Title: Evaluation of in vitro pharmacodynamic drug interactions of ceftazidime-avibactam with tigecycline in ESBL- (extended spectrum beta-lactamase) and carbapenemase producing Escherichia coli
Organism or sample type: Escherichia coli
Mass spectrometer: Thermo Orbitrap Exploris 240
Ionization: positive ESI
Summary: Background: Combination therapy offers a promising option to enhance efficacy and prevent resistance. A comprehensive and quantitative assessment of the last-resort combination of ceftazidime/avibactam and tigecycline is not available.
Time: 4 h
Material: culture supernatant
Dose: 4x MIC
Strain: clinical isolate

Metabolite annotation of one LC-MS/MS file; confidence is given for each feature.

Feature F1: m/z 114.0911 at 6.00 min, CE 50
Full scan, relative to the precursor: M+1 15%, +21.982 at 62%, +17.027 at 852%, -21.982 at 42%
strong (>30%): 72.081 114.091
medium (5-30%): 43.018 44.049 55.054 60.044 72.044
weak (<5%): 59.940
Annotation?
The ion is C6H12NO+. Confidence 1.00.
Peak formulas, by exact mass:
43.018 C2H3O+ (loss of C4H9N)
44.049 C2H6N+ (loss of C4H6O)
55.054 C4H7+ (loss of C2H5NO)
60.044 C2H6NO+ (loss of C4H6)
72.044 C3H6NO+ (loss of C3H6)
72.081 C4H10N+ (loss of C2H2O)
114.091 C6H12NO+ precursor

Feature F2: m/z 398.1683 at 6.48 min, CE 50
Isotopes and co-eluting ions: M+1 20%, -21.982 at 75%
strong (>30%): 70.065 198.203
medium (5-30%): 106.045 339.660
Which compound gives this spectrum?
The ion is C19H25N3NaO5+. This ion alone may not settle the call. Confidence 0.93.
Peak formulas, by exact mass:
70.065 C4H8N+

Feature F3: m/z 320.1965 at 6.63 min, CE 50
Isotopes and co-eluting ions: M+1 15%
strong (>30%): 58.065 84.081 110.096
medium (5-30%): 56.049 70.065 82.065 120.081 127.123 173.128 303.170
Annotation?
C17H26N3O3+; most likely C17H25N3O3 as [M+H]+. No structure assigned. Class: Carboxylic acids and derivatives. Confidence 0.96.
Peak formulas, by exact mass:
56.049 C3H6N+
58.065 C3H8N+
70.065 C4H8N+
82.065 C5H8N+
84.081 C5H10N+
110.096 C7H12N+
120.081 C8H10N+
127.123 C7H15N2+
173.128 C8H17N2O2+
303.170 C17H23N2O3+ (loss of NH3)

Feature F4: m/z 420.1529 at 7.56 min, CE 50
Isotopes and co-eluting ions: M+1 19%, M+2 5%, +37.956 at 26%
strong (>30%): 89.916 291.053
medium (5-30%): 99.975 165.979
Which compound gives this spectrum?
C18H27KN3O6+; most likely C18H27N3O6 as [M+K]+. No structure assigned. Class: Polypeptides. This ion alone may not settle the call. Confidence 0.93.
Peak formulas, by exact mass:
291.053 C15H12KN2O2+

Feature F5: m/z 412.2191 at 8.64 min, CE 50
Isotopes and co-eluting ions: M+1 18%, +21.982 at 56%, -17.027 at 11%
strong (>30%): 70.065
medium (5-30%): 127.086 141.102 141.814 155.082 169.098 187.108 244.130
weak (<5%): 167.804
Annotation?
C18H30N5O6+; most likely C18H29N5O6 as [M+H]+. No structure assigned. Class: Polypeptides. Confidence 0.99.
Structure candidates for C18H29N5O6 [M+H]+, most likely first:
13% CC(NC(=O)C1CCCN1C(=O)CNC(=O)C(C)NC(=O)C1CCCN1)C(=O)O (in silico)
3% CC(N)C(=O)N1CCCC1C(=O)NCC(=O)N1CCCC1C(=O)NC(C)C(=O)O (in silico)
84% something else
Peak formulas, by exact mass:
70.065 C4H8N+
127.086 C6H11N2O+
141.102 C7H13N2O+
155.082 C7H11N2O2+
169.098 C8H13N2O2+
187.108 C8H15N2O3+
244.130 C10H18N3O4+

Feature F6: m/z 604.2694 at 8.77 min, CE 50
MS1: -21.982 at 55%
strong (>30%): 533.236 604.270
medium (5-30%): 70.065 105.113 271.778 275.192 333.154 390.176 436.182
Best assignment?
C25H39N7NaO9+; most likely C25H39N7O9 as [M+Na]+. No structure assigned. Confidence 0.95.
Peak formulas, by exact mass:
70.065 C4H8N+
436.182 C19H26N5O7+
533.236 C24H33N6O8+ (loss of CH6NNaO)
604.270 C25H39N7NaO9+ precursor

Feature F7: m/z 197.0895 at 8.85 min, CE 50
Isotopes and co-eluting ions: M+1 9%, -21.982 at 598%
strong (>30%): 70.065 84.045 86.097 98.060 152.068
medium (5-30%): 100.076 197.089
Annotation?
The ion is C7H14N2NaO3+. This ion alone may not settle the call. Confidence 0.98.
Peak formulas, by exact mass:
70.065 C4H8N+
84.045 C4H6NO+
86.097 C5H12N+
98.060 C5H8NO+ (loss of C2H6NNaO2)
100.076 C5H10NO+ (loss of C2H4NNaO2)
152.068 C6H11NNaO2+ (loss of CH3NO)
197.089 C7H14N2NaO3+ precursor

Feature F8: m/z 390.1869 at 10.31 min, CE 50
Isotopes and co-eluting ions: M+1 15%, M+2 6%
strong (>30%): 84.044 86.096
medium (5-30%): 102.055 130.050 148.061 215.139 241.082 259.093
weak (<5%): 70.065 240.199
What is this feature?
C16H28N3O8+; most likely C16H27N3O8 as [M+H]+. No structure assigned. Class: Carboxylic acids and derivatives. Confidence 0.98.
Structure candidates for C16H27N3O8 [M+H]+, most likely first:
12% Leu-Glu-Glu, CC(C)CC(N)C(=O)NC(CCC(=O)O)C(=O)NC(CCC(=O)O)C(=O)O
10% Ile-Glu-Glu, CCC(C)C(N)C(=O)NC(CCC(=O)O)C(=O)NC(CCC(=O)O)C(=O)O
78% something else
Peak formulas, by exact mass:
70.065 C4H8N+
84.044 C4H6NO+
86.096 C5H12N+
102.055 C4H8NO2+
130.050 C5H8NO3+
148.061 C5H10NO4+
215.139 C10H19N2O3+
241.082 C10H13N2O5+
259.093 C10H15N2O6+

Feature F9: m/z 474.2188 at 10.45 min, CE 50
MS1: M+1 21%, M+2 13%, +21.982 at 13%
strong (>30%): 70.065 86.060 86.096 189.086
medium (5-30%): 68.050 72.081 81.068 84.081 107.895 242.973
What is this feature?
C19H32N5O9+; most likely C19H31N5O9 as [M+H]+. No structure assigned. Confidence 0.94.
Peak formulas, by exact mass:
68.050 C4H6N+
70.065 C4H8N+
72.081 C4H10N+
84.081 C5H10N+
86.060 C4H8NO+
86.096 C5H12N+
189.086 C7H13N2O4+

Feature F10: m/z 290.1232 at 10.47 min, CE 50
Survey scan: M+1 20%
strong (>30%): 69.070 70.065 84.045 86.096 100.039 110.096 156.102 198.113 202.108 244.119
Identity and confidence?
C12H20NO7+; most likely C12H19NO7 as [M+H]+. No structure assigned. Class: Carboxylic acids and derivatives. Confidence 0.98.
Peak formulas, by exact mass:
69.070 C5H9+
70.065 C4H8N+
84.045 C4H6NO+
86.096 C5H12N+
100.039 C4H6NO2+
110.096 C7H12N+
156.102 C8H14NO2+
198.113 C10H16NO3+ (loss of C2H4O4)
202.108 C9H16NO4+ (loss of C3H4O3)

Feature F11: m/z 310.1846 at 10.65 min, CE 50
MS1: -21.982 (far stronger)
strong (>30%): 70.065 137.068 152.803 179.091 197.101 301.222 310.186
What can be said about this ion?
C12H25N5NaO3+; most likely C12H25N5O3 as [M+Na]+. No structure assigned. Confidence 0.95.
Peak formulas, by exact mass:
70.065 C4H8N+
137.068 C5H10N2NaO+
179.091 C6H12N4NaO+
197.101 C6H14N4NaO2+
310.186 C12H25N5NaO3+ precursor

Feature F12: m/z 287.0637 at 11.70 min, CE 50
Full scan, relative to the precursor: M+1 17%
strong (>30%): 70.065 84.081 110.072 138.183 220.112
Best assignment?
C9H16KN2O6+; most likely C9H16N2O6 as [M+K]+. No structure assigned. Class: Carboxylic acids and derivatives. This ion alone may not settle the call. Confidence 0.93.
Peak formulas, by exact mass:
70.065 C4H8N+
84.081 C5H10N+

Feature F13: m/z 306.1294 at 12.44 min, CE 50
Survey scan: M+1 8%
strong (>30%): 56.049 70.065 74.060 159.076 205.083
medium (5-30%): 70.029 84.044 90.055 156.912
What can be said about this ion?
C11H20N3O7+; most likely C11H19N3O7 as [M+H]+. No structure assigned. Confidence 0.99.
Peak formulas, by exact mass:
56.049 C3H6N+
70.029 C3H4NO+
70.065 C4H8N+
74.060 C3H8NO+
84.044 C4H6NO+
90.055 C3H8NO2+
159.076 C6H11N2O3+

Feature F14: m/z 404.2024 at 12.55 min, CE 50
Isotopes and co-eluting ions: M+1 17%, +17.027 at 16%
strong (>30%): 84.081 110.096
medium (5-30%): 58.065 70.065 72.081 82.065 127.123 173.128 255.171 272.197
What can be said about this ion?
Formula only (level 4): ion C17H30N3O8+; adduct uncertain.
Peak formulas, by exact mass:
58.065 C3H8N+
70.065 C4H8N+
72.081 C4H10N+
82.065 C5H8N+
84.081 C5H10N+
110.096 C7H12N+
127.123 C7H15N2+
173.128 C8H17N2O2+
255.171 C13H23N2O3+
272.197 C13H26N3O3+

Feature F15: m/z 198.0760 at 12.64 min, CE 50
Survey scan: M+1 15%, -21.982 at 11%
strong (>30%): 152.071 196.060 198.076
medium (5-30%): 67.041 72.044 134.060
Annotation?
C9H12NO4+; most likely C9H11NO4 as [M+H]+. No structure assigned. Confidence 0.81.
Structure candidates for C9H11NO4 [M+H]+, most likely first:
16% dopa, NC(Cc1ccc(O)c(O)c1)C(=O)O
6% 2-(4-hydroxy-3,5-dimethyl-6-oxo-1H-pyridin-2-yl)acetic acid, Cc1c(O)nc(CC(=O)O)c(C)c1O
5% 3-hydroxy-2-(4-hydroxyanilino)propanoic acid, O=C(O)C(CO)Nc1ccc(O)cc1
73% something else
Peak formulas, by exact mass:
72.044 C3H6NO+
134.060 C8H8NO+ (loss of CH2O2 + H2O)
152.071 C8H10NO2+ (loss of CH2O2)
198.076 C9H12NO4+ precursor

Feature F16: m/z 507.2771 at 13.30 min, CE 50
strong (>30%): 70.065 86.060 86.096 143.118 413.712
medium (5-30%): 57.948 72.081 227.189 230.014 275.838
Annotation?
The ion is C20H39N6O9+. This ion alone may not settle the call. Confidence 0.95.
Peak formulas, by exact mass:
70.065 C4H8N+
72.081 C4H10N+
86.060 C4H8NO+
86.096 C5H12N+
143.118 C7H15N2O+

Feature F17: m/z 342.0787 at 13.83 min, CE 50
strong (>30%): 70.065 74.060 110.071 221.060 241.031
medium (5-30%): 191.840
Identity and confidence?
C10H20N3O6S2+; most likely C10H19N3O6S2 as [M+H]+. No structure assigned. Class: Carboxylic acids and derivatives. Confidence 0.95.
Structure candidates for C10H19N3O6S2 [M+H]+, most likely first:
20% CC(O)C(N)C(=O)NC(CSSCC(N)C(=O)O)C(=O)O (in silico)
80% something else
Peak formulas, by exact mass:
70.065 C4H8N+
74.060 C3H8NO+
110.071 C5H8N3+
241.031 C6H13N2O4S2+

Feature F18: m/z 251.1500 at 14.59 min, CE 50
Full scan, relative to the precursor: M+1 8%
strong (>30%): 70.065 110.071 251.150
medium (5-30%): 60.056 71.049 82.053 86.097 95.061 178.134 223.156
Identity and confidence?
Level 3: related to the [M+H]+ ion of Cyclo(his-pro), O=C1NC(Cc2cnc[nH]2)C(=O)N2CCCC12, with +CH4 (+16.0313 Da). So [M+H]+ of C12H18N4O2. The formula is firmer than the structure.
Peak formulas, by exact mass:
70.065 C4H8N+
86.097 C5H12N+
95.061 C5H7N2+
110.071 C5H8N3+
178.134 C10H16N3+ (loss of C2H3NO2)
223.156 C11H19N4O+ (loss of CO)
251.150 C12H19N4O2+ precursor

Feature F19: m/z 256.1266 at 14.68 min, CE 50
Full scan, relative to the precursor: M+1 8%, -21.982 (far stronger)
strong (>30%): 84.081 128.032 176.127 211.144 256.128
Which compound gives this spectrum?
C9H19N3NaO4+; most likely C9H19N3O4 as [M+Na]+. No structure assigned. Class: Carboxylic acids and derivatives. This ion alone may not settle the call. Confidence 0.93.
Peak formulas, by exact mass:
84.081 C5H10N+
128.032 C3H7NNaO3+
256.128 C9H19N3NaO4+ precursor

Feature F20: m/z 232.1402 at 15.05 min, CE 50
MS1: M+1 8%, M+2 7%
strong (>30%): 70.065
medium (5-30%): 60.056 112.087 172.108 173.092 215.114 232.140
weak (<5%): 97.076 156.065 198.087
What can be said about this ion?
The ion is C8H18N5O3+. Class: Carboxylic acids and derivatives. Confidence 1.00.
Peak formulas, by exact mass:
70.065 C4H8N+
112.087 C5H10N3+
172.108 C7H14N3O2+ (loss of CH4N2O)
173.092 C7H13N2O3+ (loss of CH5N3)
215.114 C8H15N4O3+ (loss of NH3)
232.140 C8H18N5O3+ precursor

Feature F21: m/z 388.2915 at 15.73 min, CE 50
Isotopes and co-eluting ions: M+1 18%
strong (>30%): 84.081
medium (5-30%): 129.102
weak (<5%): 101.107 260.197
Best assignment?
The ion is C18H38N5O4+. Confidence 1.00.
Peak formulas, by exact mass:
84.081 C5H10N+
129.102 C6H13N2O+
260.197 C12H26N3O3+
